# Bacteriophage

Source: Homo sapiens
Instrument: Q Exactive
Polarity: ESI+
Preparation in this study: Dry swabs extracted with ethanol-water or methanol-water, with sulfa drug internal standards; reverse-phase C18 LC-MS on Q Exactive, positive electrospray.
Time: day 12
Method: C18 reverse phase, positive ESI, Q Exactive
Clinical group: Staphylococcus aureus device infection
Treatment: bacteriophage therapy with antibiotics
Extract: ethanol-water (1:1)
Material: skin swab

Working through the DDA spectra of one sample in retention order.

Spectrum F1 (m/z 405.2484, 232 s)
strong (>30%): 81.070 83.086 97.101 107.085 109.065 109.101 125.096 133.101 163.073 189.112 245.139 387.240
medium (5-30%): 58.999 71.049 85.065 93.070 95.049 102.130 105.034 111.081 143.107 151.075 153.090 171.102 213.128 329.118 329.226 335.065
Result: Best ion formula, uncertain: C20H37O8+. (p = 0.78).
Annotated peaks: 71.049 C4H7O+; 81.070 C6H9+; 83.086 C6H11+; 85.065 C5H9O+; 93.070 C7H9+; 95.049 C6H7O+; 97.101 C7H13+; 105.034 C7H5O+; 107.085 C8H11+; 109.065 C7H9O+; 109.101 C8H13+; 111.081 C7H11O+; 125.096 C8H13O+; 133.101 C10H13+; 143.107 C8H15O2+; 151.075 C9H11O2+; 153.090 C9H13O2+; 171.102 C9H15O3+; 189.112 C9H17O4+; 213.128 C15H17O+; 245.139 C12H21O5+

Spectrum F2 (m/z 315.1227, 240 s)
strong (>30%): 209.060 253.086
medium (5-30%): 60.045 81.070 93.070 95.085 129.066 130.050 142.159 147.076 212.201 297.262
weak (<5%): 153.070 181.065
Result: C18H19O5+; most likely C18H18O5 as [M+H]+. No structure assigned. (p = 0.96).
Possible structures for C18H18O5 [M+H]+ (probability): O=C(OCCOCCO)c1ccc(C(=O)c2ccccc2)cc1 (in silico): 0.13; something else: 0.87
Annotated peaks: 81.070 C6H9+; 93.070 C7H9+; 95.085 C7H11+; 153.070 C12H9+; 181.065 C13H9O+; 209.060 C14H9O2+; 253.086 C16H13O3+ loss of C2H6O2

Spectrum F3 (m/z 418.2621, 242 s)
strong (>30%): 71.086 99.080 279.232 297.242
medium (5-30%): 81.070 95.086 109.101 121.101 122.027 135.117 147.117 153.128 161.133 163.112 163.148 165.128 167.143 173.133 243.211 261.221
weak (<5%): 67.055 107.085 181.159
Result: Ion formula C21H40NO5S+; adduct and structure open. Class: Fatty Acyls. (p = 0.96).
Annotated peaks: 67.055 C5H7+; 71.086 C5H11+; 81.070 C6H9+; 95.086 C7H11+; 99.080 C6H11O+; 107.085 C8H11+; 109.101 C8H13+; 121.101 C9H13+; 122.027 C3H8NO2S+; 135.117 C10H15+; 147.117 C11H15+; 153.128 C10H17O+; 161.133 C12H17+; 163.112 C11H15O+; 163.148 C12H19+; 165.128 C11H17O+; 167.143 C11H19O+; 173.133 C13H17+; 181.159 C12H21O+; 243.211 C18H27+; 261.221 C18H29O+; 279.232 C18H31O2+; 297.242 C18H33O3+

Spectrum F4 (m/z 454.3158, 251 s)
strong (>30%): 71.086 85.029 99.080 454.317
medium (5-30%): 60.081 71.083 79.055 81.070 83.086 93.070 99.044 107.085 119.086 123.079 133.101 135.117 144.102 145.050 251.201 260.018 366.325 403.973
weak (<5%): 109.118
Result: Fragments are those of a acylcarnitine. Mass fits CAR 18:3;O2, C25H43NO6, as [M+H]+.
Annotated peaks: 60.081 C3H10N+; 71.086 C5H11+; 79.055 C6H7+; 81.070 C6H9+; 83.086 C6H11+; 85.029 C4H5O2+; 93.070 C7H9+; 99.044 C5H7O2+; 99.080 C6H11O+; 107.085 C8H11+; 119.086 C9H11+; 133.101 C10H13+; 135.117 C10H15+; 144.102 C7H14NO2+; 145.050 C6H9O4+; 251.201 C16H27O2+; 454.317 precursor

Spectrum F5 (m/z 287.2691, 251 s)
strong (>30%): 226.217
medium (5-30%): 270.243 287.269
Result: C16H35N2O2+; most likely C16H34N2O2 as [M+H]+. No structure assigned. (p = 0.99).
Possible structures for C16H34N2O2 [M+H]+ (probability): N-[2-(2-hydroxyethylamino)ethyl]dodecanamide, CCCCCCCCCCCC(=O)NCCNCCO: 0.23; something else: 0.77
Annotated peaks: 226.217 C14H28NO+ loss of C2H7NO; 270.243 C16H32NO2+ loss of NH3; 287.269 precursor

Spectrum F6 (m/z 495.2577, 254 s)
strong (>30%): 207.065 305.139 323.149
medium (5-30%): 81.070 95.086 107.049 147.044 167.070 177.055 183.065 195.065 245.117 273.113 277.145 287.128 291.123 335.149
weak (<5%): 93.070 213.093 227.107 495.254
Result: Ion formula C26H39O9+; adduct and structure open. (p = 0.92).
Annotated peaks: 81.070 C6H9+; 93.070 C7H9+; 95.086 C7H11+; 107.049 C7H7O+; 147.044 C9H7O2+; 167.070 C9H11O3+; 177.055 C10H9O3+; 183.065 C9H11O4+; 195.065 C10H11O4+; 207.065 C11H11O4+; 227.107 C15H15O2+; 245.117 C15H17O3+; 273.113 C16H17O4+; 287.128 C17H19O4+; 291.123 C16H19O5+; 305.139 C17H21O5+; 323.149 C17H23O6+; 335.149 C18H23O6+; 495.254 precursor

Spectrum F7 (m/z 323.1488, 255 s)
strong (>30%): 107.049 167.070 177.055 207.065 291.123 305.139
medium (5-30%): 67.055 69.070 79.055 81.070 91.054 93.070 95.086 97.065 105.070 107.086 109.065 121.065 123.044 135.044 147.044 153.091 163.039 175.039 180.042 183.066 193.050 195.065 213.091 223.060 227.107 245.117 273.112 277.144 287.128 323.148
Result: Ion formula C17H23O6+; adduct and structure open. (p = 0.99).
Annotated peaks: 67.055 C5H7+; 69.070 C5H9+; 79.055 C6H7+; 81.070 C6H9+; 91.054 C7H7+; 93.070 C7H9+; 95.086 C7H11+; 97.065 C6H9O+; 105.070 C8H9+; 107.049 C7H7O+; 107.086 C8H11+; 109.065 C7H9O+; 121.065 C8H9O+; 123.044 C7H7O2+; 135.044 C8H7O2+; 147.044 C9H7O2+; 153.091 C9H13O2+; 163.039 C9H7O3+; 167.070 C9H11O3+; 175.039 C10H7O3+; 177.055 C10H9O3+; 183.066 C9H11O4+; 193.050 C10H9O4+; 195.065 C10H11O4+; 207.065 C11H11O4+; 213.091 C14H13O2+; 223.060 C11H11O5+; 227.107 C15H15O2+ loss of C2H8O4; 245.117 C15H17O3+ loss of C2H6O3; 273.112 C16H17O4+ loss of CH6O2; 277.144 C16H21O4+ loss of CH2O2; 287.128 C17H19O4+ loss of 2 H2O; 291.123 C16H19O5+ loss of CH4O; 305.139 C17H21O5+ loss of H2O; 323.148 precursor

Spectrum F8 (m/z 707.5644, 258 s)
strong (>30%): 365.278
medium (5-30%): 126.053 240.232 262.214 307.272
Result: Ion formula C38H76N4NaO6+; adduct and structure open. (p = 0.98).
Annotated peaks: 126.053 C4H9NNaO2+; 240.232 C15H30NO+; 262.214 C15H29NNaO+; 307.272 C17H36N2NaO+; 365.278 C19H38N2NaO3+

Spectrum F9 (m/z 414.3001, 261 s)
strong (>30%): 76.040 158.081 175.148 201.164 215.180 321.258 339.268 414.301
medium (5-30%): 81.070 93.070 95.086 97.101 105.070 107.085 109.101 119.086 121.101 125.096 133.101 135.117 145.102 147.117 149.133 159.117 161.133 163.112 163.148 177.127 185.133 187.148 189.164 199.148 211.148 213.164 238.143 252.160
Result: C26H43NO5, seen as [M+H-2H2O]+. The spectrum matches Glycoursodeoxycholic acid, CC(CCC(=O)NCC(=O)O)C1CCC2C3C(O)CC4CC(O)CCC4(C)C3CCC12C (MSI level 2).
Annotated peaks: 76.040 C2H6NO2+; 81.070 C6H9+; 93.070 C7H9+; 95.086 C7H11+; 105.070 C8H9+; 107.085 C8H11+; 109.101 C8H13+; 119.086 C9H11+; 121.101 C9H13+; 133.101 C10H13+; 135.117 C10H15+; 145.102 C11H13+; 147.117 C11H15+; 149.133 C11H17+; 158.081 C7H12NO3+ from *C(C)CCC(=O)NCC(=O)O; 159.117 C12H15+; 161.133 C12H17+; 163.112 C11H15O+; 163.148 C12H19+; 175.148 C13H19+; 177.127 C12H17O+; 185.133 C14H17+; 187.148 C14H19+; 189.164 C14H21+; 199.148 C15H19+; 201.164 C15H21+; 211.148 C16H19+; 213.164 C16H21+; 215.180 C16H23+; 238.143 C13H20NO3+; 252.160 C14H22NO3+; 321.258 C24H33+ loss of C2H7NO3; 339.268 C24H35O+ loss of C2H5NO2; 414.301 precursor

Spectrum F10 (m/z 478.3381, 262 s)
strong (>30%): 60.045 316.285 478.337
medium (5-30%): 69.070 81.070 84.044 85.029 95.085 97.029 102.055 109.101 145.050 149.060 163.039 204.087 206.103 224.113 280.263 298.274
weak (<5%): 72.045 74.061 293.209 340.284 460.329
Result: Ion formula C24H48NO8+; adduct and structure open. (p = 0.96).
Annotated peaks: 60.045 C2H6NO+; 69.070 C5H9+; 72.045 C3H6NO+; 74.061 C3H8NO+; 81.070 C6H9+; 84.044 C4H6NO+; 85.029 C4H5O2+; 95.085 C7H11+; 97.029 C5H5O2+; 102.055 C4H8NO2+; 109.101 C8H13+; 145.050 C6H9O4+; 149.060 C9H9O2+; 163.039 C9H7O3+; 204.087 C8H14NO5+; 206.103 C8H16NO5+; 224.113 C8H18NO6+; 280.263 C18H34NO+; 298.274 C18H36NO2+; 316.285 C18H38NO3+; 340.284 C20H38NO3+; 460.329 C24H46NO7+ loss of H2O; 478.337 precursor

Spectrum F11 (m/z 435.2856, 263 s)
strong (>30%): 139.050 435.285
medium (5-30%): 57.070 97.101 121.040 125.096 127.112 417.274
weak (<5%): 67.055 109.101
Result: Ion formula C24H39N2O5+; adduct and structure open. (p = 0.97).
Annotated peaks: 57.070 C4H9+; 67.055 C5H7+; 97.101 C7H13+; 109.101 C8H13+; 121.040 C6H5N2O+; 125.096 C8H13O+; 127.112 C8H15O+; 139.050 C6H7N2O2+; 417.274 C24H37N2O4+ loss of H2O; 435.285 precursor

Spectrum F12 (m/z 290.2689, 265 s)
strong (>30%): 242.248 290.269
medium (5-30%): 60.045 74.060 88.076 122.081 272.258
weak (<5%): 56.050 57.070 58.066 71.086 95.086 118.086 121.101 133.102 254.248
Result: Ion formula C16H36NO3+; adduct and structure open. (p = 0.99).
Possible structures for C16H36NO3 [M]+ (probability): dodecyl-hydroxy-bis(2-hydroxyethyl)azanium, CCCCCCCCCCCC[N+](O)(CCO)CCO: 0.30; something else: 0.70
Annotated peaks: 56.050 C3H6N+; 57.070 C4H9+; 58.066 C3H8N+; 60.045 C2H6NO+; 71.086 C5H11+; 74.060 C3H8NO+; 88.076 C4H10NO+; 95.086 C7H11+; 118.086 C5H12NO2+; 121.101 C9H13+; 122.081 C4H12NO3+; 133.102 C10H13+; 242.248 C15H32NO+ loss of CH4O2; 254.248 C16H32NO+ loss of 2 H2O; 272.258 C16H34NO2+ loss of H2O; 290.269 precursor

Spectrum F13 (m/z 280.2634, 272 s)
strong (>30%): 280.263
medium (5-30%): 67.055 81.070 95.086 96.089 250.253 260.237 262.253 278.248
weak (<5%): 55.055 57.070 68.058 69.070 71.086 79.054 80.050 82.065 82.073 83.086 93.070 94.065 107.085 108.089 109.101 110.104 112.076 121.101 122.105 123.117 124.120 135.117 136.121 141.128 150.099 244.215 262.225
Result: Ion formula C18H34NO+; adduct and structure open. (p = 0.97).
Annotated peaks: 55.055 C4H7+; 57.070 C4H9+; 67.055 C5H7+; 69.070 C5H9+; 71.086 C5H11+; 79.054 C6H7+; 80.050 C5H6N+; 81.070 C6H9+; 82.065 C5H8N+; 83.086 C6H11+; 93.070 C7H9+; 94.065 C6H8N+; 95.086 C7H11+; 107.085 C8H11+; 109.101 C8H13+; 112.076 C6H10NO+; 121.101 C9H13+; 123.117 C9H15+; 135.117 C10H15+; 141.128 C9H17O+; 250.253 C17H32N+ loss of CH2O; 262.253 C18H32N+ loss of H2O; 280.263 precursor

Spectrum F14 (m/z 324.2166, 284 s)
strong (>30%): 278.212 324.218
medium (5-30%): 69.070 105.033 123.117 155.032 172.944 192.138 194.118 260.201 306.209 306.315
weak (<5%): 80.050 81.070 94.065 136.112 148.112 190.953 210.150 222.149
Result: C18H30NO4+; most likely C18H29NO4 as [M+H]+. No structure assigned. (p = 0.93).
Annotated peaks: 69.070 C5H9+; 80.050 C5H6N+; 81.070 C6H9+; 94.065 C6H8N+; 105.033 C7H5O+; 123.117 C9H15+; 136.112 C9H14N+; 148.112 C10H14N+; 192.138 C12H18NO+; 194.118 C11H16NO2+; 222.149 C13H20NO2+; 260.201 C17H26NO+ loss of CH2O2 + H2O; 278.212 C17H28NO2+ loss of CH2O2; 324.218 precursor

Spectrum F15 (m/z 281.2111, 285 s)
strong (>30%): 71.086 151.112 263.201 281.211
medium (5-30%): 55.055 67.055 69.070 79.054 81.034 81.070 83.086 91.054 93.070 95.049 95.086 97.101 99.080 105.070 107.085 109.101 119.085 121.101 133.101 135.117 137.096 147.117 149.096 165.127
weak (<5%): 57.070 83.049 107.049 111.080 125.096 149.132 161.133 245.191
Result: Level 3: related to FA 18:3;O, with -CH2 (-14.0157 Da). (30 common, 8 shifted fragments) So [M+H]+ of C17H28O3. Reads as one CH2 fewer (demethylated form or lower homolog). The scaffold is a hypothesis.
Annotated peaks: 55.055 C4H7+; 57.070 C4H9+; 67.055 C5H7+; 69.070 C5H9+; 71.086 C5H11+; 79.054 C6H7+; 81.034 C5H5O+; 81.070 C6H9+; 83.049 C5H7O+; 83.086 C6H11+; 91.054 C7H7+; 93.070 C7H9+; 95.049 C6H7O+; 95.086 C7H11+; 97.101 C7H13+; 99.080 C6H11O+; 105.070 C8H9+; 107.049 C7H7O+; 107.085 C8H11+; 109.101 C8H13+; 111.080 C7H11O+; 119.085 C9H11+; 121.101 C9H13+; 125.096 C8H13O+; 133.101 C10H13+; 135.117 C10H15+; 137.096 C9H13O+; 147.117 C11H15+; 149.096 C10H13O+; 149.132 C11H17+; 151.112 C10H15O+; 161.133 C12H17+; 165.127 C11H17O+; 263.201 C17H27O2+ loss of H2O; 281.211 precursor

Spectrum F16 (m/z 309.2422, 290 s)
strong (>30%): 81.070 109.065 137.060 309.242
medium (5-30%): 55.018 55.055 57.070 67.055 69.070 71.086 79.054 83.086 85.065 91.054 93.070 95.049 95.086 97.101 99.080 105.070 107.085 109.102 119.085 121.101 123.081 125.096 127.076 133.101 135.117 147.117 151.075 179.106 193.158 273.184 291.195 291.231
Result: Ion formula C19H33O3+; adduct and structure open. (p = 1.00).
Annotated peaks: 55.018 C3H3O+; 55.055 C4H7+; 57.070 C4H9+; 67.055 C5H7+; 69.070 C5H9+; 71.086 C5H11+; 79.054 C6H7+; 81.070 C6H9+; 83.086 C6H11+; 85.065 C5H9O+; 91.054 C7H7+; 93.070 C7H9+; 95.049 C6H7O+; 95.086 C7H11+; 97.101 C7H13+; 99.080 C6H11O+; 105.070 C8H9+; 107.085 C8H11+; 109.065 C7H9O+; 109.102 C8H13+; 119.085 C9H11+; 121.101 C9H13+; 123.081 C8H11O+; 125.096 C8H13O+; 127.076 C7H11O2+; 133.101 C10H13+; 135.117 C10H15+; 137.060 C8H9O2+; 147.117 C11H15+; 151.075 C9H11O2+; 179.106 C11H15O2+; 193.158 C13H21O+; 309.242 precursor

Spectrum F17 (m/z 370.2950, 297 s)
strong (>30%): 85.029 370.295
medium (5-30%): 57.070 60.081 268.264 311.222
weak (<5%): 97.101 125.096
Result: CAR 14:1, C21H39NO4, [M+H]+; acylcarnitine by its class-specific fragments.
Annotated peaks: 57.070 C4H9+; 60.081 C3H10N+; 85.029 C4H5O2+; 97.101 C7H13+; 125.096 C8H13O+; 268.264 C17H34NO+; 311.222 C18H31O4+ loss of C3H9N; 370.295 precursor

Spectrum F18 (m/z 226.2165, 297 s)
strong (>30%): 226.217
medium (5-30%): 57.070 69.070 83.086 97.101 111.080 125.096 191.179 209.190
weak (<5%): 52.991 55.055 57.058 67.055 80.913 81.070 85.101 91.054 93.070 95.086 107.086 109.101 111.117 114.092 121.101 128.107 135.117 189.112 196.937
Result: Ion formula C14H28NO+; adduct and structure open. Class: Fatty Acyls. (p = 1.00).
Annotated peaks: 55.055 C4H7+; 57.070 C4H9+; 67.055 C5H7+; 69.070 C5H9+; 81.070 C6H9+; 83.086 C6H11+; 85.101 C6H13+; 91.054 C7H7+; 93.070 C7H9+; 95.086 C7H11+; 97.101 C7H13+; 107.086 C8H11+; 109.101 C8H13+; 111.080 C7H11O+; 111.117 C8H15+; 114.092 C6H12NO+; 121.101 C9H13+; 125.096 C8H13O+; 128.107 C7H14NO+ loss of C7H14; 191.179 C14H23+ loss of H2O + NH3; 209.190 C14H25O+ loss of NH3; 226.217 precursor
